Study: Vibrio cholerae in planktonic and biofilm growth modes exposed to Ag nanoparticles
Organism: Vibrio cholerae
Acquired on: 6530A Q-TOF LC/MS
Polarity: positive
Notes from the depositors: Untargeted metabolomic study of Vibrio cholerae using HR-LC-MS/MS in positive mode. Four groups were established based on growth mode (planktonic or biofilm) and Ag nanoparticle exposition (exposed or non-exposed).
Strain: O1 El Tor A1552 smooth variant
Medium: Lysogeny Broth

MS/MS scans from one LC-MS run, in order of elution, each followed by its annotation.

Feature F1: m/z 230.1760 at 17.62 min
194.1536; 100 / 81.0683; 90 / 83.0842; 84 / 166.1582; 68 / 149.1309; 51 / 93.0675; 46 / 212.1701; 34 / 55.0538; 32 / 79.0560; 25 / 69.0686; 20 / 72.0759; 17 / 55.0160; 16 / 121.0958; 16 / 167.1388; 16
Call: Likely formula C12H23NO3 ([M+H]+, ion C12H24NO3+). Confidence 0.95.
Peak formulas, by exact mass: 55.0538: C4H7+; 69.0686: C5H9+; 81.0683: C6H9+; 83.0842: C6H11+; 149.1309: C11H17+ (CH7NO3 lost); 166.1582: C11H20N+ (CH2O2 + H2O lost); 194.1536: C12H20NO+ (2 H2O lost)
Candidates for C12H23NO3 [M+H]+, with the chance of each: 12-amino-12-oxododecanoic acid, NC(=O)CCCCCCCCCCC(=O)O (in silico) 20%; not listed 80%

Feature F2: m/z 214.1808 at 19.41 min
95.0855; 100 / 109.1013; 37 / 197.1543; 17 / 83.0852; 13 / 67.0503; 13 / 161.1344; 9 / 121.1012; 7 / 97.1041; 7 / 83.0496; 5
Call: Likely formula C12H20O2 ([M+NH4]+, ion C12H24NO2+). Confidence 0.91.
Peak formulas, by exact mass: 83.0496: C5H7O+; 83.0852: C6H11+; 95.0855: C7H11+; 109.1013: C8H13+; 121.1012: C9H13+ (C3H11NO2 lost)
Candidates for C12H20O2 [M+NH4]+, with the chance of each: deca-4,8-dienyl acetate, CC=CCCC=CCCCOC(C)=O 14%; not listed 86%

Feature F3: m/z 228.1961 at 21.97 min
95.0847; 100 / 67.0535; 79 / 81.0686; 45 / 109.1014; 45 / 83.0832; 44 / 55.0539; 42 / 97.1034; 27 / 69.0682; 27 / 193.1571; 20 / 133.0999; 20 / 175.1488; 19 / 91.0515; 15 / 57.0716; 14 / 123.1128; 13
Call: Ion formula C13H26NO2+; adduct and structure open. Confidence 1.00.
Peak formulas, by exact mass: 55.0539: C4H7+; 67.0535: C5H7+; 81.0686: C6H9+; 95.0847: C7H11+; 109.1014: C8H13+; 133.0999: C10H13+ (C3H13NO2 lost); 193.1571: C13H21O+ (H2O + NH3 lost)

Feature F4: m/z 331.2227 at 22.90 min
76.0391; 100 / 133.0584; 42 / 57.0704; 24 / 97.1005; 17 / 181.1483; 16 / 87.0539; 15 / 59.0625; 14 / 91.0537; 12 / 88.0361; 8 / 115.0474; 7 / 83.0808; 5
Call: Likely formula C16H30N2O5 ([M+H]+, ion C16H31N2O5+). Confidence 0.94.
Peak formulas, by exact mass: 57.0704: C4H9+; 76.0391: C2H6NO2+; 87.0539: C3H7N2O+; 91.0537: C7H7+; 97.1005: C7H13+
Candidates for C16H30N2O5 [M+H]+, with the chance of each: CCCCCCCCCC(O)CC(=O)NCC(=O)NCC(=O)O (in silico) 20%; not listed 80%

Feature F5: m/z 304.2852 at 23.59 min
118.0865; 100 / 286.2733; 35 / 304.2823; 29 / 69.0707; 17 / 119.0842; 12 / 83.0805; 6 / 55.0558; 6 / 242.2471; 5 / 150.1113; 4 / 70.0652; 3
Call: Likely formula C17H37NO3 ([M+H]+, ion C17H38NO3+). Confidence 0.86.
Peak formulas, by exact mass: 69.0707: C5H9+; 118.0865: C5H12NO2+; 119.0842: C9H11+; 242.2471: C15H32NO+ (C2H6O2 lost); 286.2733: C17H36NO2+ (H2O lost); 304.2823: C17H38NO3+ precursor
Candidates for C17H37NO3 [M+H]+, with the chance of each: CCCCCCCCCCC(O)CCN(CCO)CCO (in silico) 15%; CCCCCCCCCCCC(O)CN(CCO)CCO (in silico) 7%; not listed 78%

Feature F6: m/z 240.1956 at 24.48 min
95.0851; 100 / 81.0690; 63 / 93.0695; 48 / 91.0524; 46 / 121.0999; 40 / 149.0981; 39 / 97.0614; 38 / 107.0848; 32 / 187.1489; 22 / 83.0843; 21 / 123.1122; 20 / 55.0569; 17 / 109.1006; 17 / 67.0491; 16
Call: Ion formula C14H26NO2+; adduct and structure open. Confidence 0.99.
Peak formulas, by exact mass: 81.0690: C6H9+; 83.0843: C6H11+; 93.0695: C7H9+; 95.0851: C7H11+; 107.0848: C8H11+; 109.1006: C8H13+; 121.0999: C9H13+

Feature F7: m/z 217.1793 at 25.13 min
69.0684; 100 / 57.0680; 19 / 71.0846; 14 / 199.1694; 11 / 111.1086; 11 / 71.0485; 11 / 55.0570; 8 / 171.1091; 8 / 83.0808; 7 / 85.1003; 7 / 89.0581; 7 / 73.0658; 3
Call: Likely formula C12H24O3 ([M+H]+, ion C12H25O3+). Confidence 0.91.
Peak formulas, by exact mass: 69.0684: C5H9+; 71.0485: C4H7O+; 71.0846: C5H11+; 85.1003: C6H13+; 199.1694: C12H23O2+ (H2O lost)
Candidates for C12H24O3 [M+H]+, with the chance of each: CC(C)C(=O)OCC(C)(C)C(O)C(C)C 28%; (1-hydroxy-2,2,4-trimethylpentan-3-yl) 2-methylpropanoate, CC(C)C(=O)OC(C(C)C)C(C)(C)CO 7%; 3-hydroxy-2,4,4-trimethylpentyl 2-methylpropanoate, CC(C)C(=O)OCC(C)C(O)C(C)(C)C 3%; CC(C)C(=O)OC(C(C)CO)C(C)(C)C 3%; not listed 59%

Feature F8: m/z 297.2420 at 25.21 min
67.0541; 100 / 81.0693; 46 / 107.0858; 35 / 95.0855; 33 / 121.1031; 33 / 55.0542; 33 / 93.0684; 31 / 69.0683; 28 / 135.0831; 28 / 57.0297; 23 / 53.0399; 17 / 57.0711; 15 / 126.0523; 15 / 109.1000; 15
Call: Ion formula C18H33O3+; adduct and structure open. Confidence 1.00.
Peak formulas, by exact mass: 55.0542: C4H7+; 67.0541: C5H7+; 81.0693: C6H9+; 93.0684: C7H9+; 95.0855: C7H11+; 107.0858: C8H11+; 109.1000: C8H13+
